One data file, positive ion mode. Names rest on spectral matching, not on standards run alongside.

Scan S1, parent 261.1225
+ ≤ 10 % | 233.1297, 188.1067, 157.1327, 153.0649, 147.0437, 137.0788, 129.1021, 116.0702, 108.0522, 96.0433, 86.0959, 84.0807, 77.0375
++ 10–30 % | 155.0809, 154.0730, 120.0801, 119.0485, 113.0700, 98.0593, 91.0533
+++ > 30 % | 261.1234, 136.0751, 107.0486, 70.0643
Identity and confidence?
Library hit: cyclo(tyrosyl-prolyl); C14H16N2O3; [M+H]+; O=C1C(Cc2ccc(O)cc2)N=C(O)C2CCCN12. Compound class: Organic acids and derivatives / Carboxylic acids and derivatives. RT 1.6 min.
Annotated peaks: 70.0643 = C4H8N+ pyrrolinium (proline/pyrrolidine immonium); 91.0533 = C7H7+ benzyl/tropylium; 98.0593 = C5H8NO+; 107.0486 = C7H7O+ hydroxybenzyl; 113.0700 = C5H9N2O+; 119.0485 = C8H7O+; 136.0751 = C8H10NO+ tyrosine immonium; 147.0437 = C9H7O2+; 153.0649 = C7H9N2O2+ from *C1N=C(O)C2CCCN2C1=O; 154.0730 = C7H10N2O2+•; 155.0809 = C7H11N2O2+ from *C1N=C(O)C2CCCN2C1=O; 188.1067 = C12H14NO+ (loss of C2H3NO2); 261.1234 = precursor

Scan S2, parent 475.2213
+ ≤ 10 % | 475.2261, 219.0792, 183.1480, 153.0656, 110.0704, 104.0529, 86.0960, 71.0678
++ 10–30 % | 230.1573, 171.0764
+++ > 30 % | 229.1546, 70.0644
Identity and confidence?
The ion is C20H35N4O7S+. Confidence 1.00. RT 1.6 min.
Annotated peaks: 70.0644 = C4H8N+; 86.0960 = C5H12N+; 104.0529 = C4H10NS+; 171.0764 = C7H11N2O3+; 183.1480 = C10H19N2O+; 229.1546 = C11H21N2O3+

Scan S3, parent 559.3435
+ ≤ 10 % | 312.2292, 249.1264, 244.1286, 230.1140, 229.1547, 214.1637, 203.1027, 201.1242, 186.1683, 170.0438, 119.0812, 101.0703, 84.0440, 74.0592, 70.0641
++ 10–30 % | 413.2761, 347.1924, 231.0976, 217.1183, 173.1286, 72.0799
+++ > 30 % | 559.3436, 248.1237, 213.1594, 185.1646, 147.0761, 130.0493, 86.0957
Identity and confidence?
Ion C25H47N6O8+, likely [M+H]+ of C25H46N6O8; structure open. Likely class: Carboxylic acids and derivatives. Confidence 0.99. RT 1.6 min.
Annotated peaks: 70.0641 = C4H8N+; 72.0799 = C4H10N+; 74.0592 = C3H8NO+; 84.0440 = C4H6NO+; 86.0957 = C5H12N+; 101.0703 = C4H9N2O+; 119.0812 = C4H11N2O2+; 130.0493 = C5H8NO3+; 147.0761 = C5H11N2O3+; 170.0438 = C7H8NO4+; 173.1286 = C8H17N2O2+; 185.1646 = C10H21N2O+; 213.1594 = C11H21N2O2+; 231.0976 = C10H11N6O+; 244.1286 = C10H18N3O4+; 248.1237 = C9H18N3O5+; 559.3436 = precursor

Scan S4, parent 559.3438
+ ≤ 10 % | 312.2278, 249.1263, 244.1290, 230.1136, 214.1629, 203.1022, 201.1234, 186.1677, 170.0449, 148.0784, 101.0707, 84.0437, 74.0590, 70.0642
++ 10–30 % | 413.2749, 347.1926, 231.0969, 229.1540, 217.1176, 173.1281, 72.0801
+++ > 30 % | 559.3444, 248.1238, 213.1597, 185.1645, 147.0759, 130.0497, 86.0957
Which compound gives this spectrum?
Ion C25H47N6O8+, likely [M+H]+ of C25H46N6O8; structure open. Likely class: Carboxylic acids and derivatives. Confidence 0.99. RT 1.6 min.
Annotated peaks: 70.0642 = C4H8N+; 72.0801 = C4H10N+; 74.0590 = C3H8NO+; 84.0437 = C4H6NO+; 86.0957 = C5H12N+; 101.0707 = C4H9N2O+; 130.0497 = C5H8NO3+; 147.0759 = C5H11N2O3+; 173.1281 = C8H17N2O2+; 185.1645 = C10H21N2O+; 201.1234 = C9H17N2O3+; 213.1597 = C11H21N2O2+; 217.1176 = C9H17N2O4+; 229.1540 = C11H21N2O3+; 244.1290 = C10H18N3O4+; 248.1238 = C9H18N3O5+; 312.2278 = C16H30N3O3+; 413.2749 = C20H37N4O5+; 559.3444 = precursor

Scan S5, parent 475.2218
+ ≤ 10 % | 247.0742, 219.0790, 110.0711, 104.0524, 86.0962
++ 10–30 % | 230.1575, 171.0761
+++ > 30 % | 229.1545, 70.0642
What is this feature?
The ion is C20H35N4O7S+. Confidence 1.00. RT 1.6 min.
Annotated peaks: 70.0642 = C4H8N+; 86.0962 = C5H12N+; 110.0711 = C5H8N3+; 171.0761 = C7H11N2O3+; 229.1545 = C11H21N2O3+

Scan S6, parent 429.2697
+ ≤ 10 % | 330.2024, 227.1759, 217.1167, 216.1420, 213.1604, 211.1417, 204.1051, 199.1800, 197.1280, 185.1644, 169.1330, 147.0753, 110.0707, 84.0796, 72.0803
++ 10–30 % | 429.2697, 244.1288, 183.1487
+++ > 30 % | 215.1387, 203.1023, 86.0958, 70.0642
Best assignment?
Ion C20H37N4O6+, likely [M+H]+ of C20H36N4O6; structure open. Likely class: Polypeptides. Confidence 0.99. RT 1.7 min.
Ranked candidates for C20H36N4O6 [M+H]+: CC(C)CC(N)C(=O)NC(CC(C)C)C(=O)N1CCCC1C(=O)NC(CO)C(=O)O (in silico) 0.05; CCC(C)C(NC(=O)C(N)CC(C)C)C(=O)N1CCCC1C(=O)NC(CO)C(=O)O (in silico) 0.05; CCC(C)C(N)C(=O)NC(C(=O)N1CCCC1C(=O)NC(CO)C(=O)O)C(C)CC (in silico) 0.03; something else 0.87
Annotated peaks: 70.0642 = C4H8N+; 72.0803 = C4H10N+; 86.0958 = C5H12N+; 110.0707 = C5H8N3+; 183.1487 = C10H19N2O+; 185.1644 = C10H21N2O+; 197.1280 = C10H17N2O2+; 199.1800 = C11H23N2O+; 203.1023 = C8H15N2O4+; 215.1387 = C10H19N2O3+; 217.1167 = C9H17N2O4+; 244.1288 = C10H18N3O4+; 429.2697 = precursor

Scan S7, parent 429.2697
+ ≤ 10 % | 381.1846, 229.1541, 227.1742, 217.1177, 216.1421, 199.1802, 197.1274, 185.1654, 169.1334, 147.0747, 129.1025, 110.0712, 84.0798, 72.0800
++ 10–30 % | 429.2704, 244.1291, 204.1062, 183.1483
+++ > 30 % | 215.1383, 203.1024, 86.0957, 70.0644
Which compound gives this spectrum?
Ion C20H37N4O6+, likely [M+H]+ of C20H36N4O6; structure open. Likely class: Polypeptides. Confidence 0.99. RT 1.7 min.
Ranked candidates for C20H36N4O6 [M+H]+: CC(C)CC(N)C(=O)NC(CC(C)C)C(=O)N1CCCC1C(=O)NC(CO)C(=O)O (in silico) 0.05; CCC(C)C(NC(=O)C(N)CC(C)C)C(=O)N1CCCC1C(=O)NC(CO)C(=O)O (in silico) 0.05; CCC(C)C(N)C(=O)NC(C(=O)N1CCCC1C(=O)NC(CO)C(=O)O)C(C)CC (in silico) 0.03; something else 0.87
Annotated peaks: 70.0644 = C4H8N+; 72.0800 = C4H10N+; 84.0798 = C5H10N+; 86.0957 = C5H12N+; 110.0712 = C5H8N3+; 129.1025 = C6H13N2O+; 169.1334 = C9H17N2O+; 183.1483 = C10H19N2O+; 197.1274 = C10H17N2O2+; 199.1802 = C11H23N2O+; 203.1024 = C8H15N2O4+; 215.1383 = C10H19N2O3+; 217.1177 = C9H17N2O4+; 227.1742 = C12H23N2O2+; 429.2704 = precursor

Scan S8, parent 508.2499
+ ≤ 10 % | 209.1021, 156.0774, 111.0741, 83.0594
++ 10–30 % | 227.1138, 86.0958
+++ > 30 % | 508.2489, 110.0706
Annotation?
The ion is C22H34N7O7+. Likely class: Polypeptides. Confidence 0.96. RT 1.6 min.
Annotated peaks: 86.0958 = C5H12N+; 110.0706 = C5H8N3+; 209.1021 = C9H13N4O2+; 508.2489 = precursor

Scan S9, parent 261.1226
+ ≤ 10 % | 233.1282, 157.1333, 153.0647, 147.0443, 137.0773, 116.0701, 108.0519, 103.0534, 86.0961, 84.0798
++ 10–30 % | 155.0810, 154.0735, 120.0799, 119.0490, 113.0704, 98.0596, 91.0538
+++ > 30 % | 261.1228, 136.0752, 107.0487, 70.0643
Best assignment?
C14H16N2O3, seen as [M+H]+. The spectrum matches cyclo(tyrosyl-prolyl), O=C1C(Cc2ccc(O)cc2)N=C(O)C2CCCN12 (MSI level 2). Class: Organic acids and derivatives / Carboxylic acids and derivatives. RT 1.6 min.
Annotated peaks: 70.0643 = C4H8N+ pyrrolinium (proline/pyrrolidine immonium); 91.0538 = C7H7+ benzyl/tropylium; 98.0596 = C5H8NO+; 107.0487 = C7H7O+ hydroxybenzyl; 113.0704 = C5H9N2O+; 119.0490 = C8H7O+; 136.0752 = C8H10NO+ tyrosine immonium; 147.0443 = C9H7O2+; 153.0647 = C7H9N2O2+ from *C1N=C(O)C2CCCN2C1=O; 154.0735 = C7H10N2O2+•; 155.0810 = C7H11N2O2+ from *C1N=C(O)C2CCCN2C1=O; 233.1282 = C13H17N2O2+ (loss of CO); 261.1228 = precursor

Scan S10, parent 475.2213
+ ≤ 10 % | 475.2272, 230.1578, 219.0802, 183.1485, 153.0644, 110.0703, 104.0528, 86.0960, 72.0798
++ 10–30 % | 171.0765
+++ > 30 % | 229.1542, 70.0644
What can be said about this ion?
The ion is C20H35N4O7S+. Confidence 1.00. RT 1.7 min.
Annotated peaks: 70.0644 = C4H8N+; 86.0960 = C5H12N+; 104.0528 = C4H10NS+; 110.0703 = C5H8N3+; 171.0765 = C7H11N2O3+; 219.0802 = C16H11O+; 229.1542 = C11H21N2O3+

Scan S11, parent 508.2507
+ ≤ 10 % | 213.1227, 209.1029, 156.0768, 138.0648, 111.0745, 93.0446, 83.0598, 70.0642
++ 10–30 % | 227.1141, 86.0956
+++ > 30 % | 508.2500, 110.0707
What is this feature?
The ion is C22H34N7O7+. Likely class: Polypeptides. Confidence 0.96. RT 1.6 min.
Annotated peaks: 86.0956 = C5H12N+; 110.0707 = C5H8N3+; 227.1141 = C11H17NO4+•; 508.2500 = precursor

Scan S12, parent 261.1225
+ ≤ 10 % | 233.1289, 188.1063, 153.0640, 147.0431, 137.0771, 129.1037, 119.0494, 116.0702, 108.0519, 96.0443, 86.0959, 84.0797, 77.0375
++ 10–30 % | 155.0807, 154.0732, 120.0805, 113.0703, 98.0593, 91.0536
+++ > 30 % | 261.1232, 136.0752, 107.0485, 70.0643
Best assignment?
Neutral formula C14H16N2O3 ([M+H]+); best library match cyclo(tyrosyl-prolyl), SMILES N12CCCC1C(O)=NC(Cc1ccc(O)cc1)C2=O. Belongs to Organic acids and derivatives / Carboxylic acids and derivatives. RT 1.6 min.
Annotated peaks: 70.0643 = C4H8N+ pyrrolinium (proline/pyrrolidine immonium); 91.0536 = C7H7+ benzyl/tropylium; 98.0593 = C5H8NO+; 107.0485 = C7H7O+ hydroxybenzyl; 113.0703 = C5H9N2O+; 119.0494 = C8H7O+; 136.0752 = C8H10NO+ tyrosine immonium; 147.0431 = C9H7O2+; 154.0732 = C7H10N2O2+•; 155.0807 = C7H11N2O2+ from *C1N=C(O)C2CCCN2C1=O; 188.1063 = C12H14NO+ (loss of C2H3NO2); 261.1232 = precursor

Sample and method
Organism or sample type: Burkholderia cenocepacia
MS platform: impact II
Run details: method: positive mode, impact II; extract: C18 SPE; medium: M9 minimal medium; strain: J2315; genotype: wild type
Study: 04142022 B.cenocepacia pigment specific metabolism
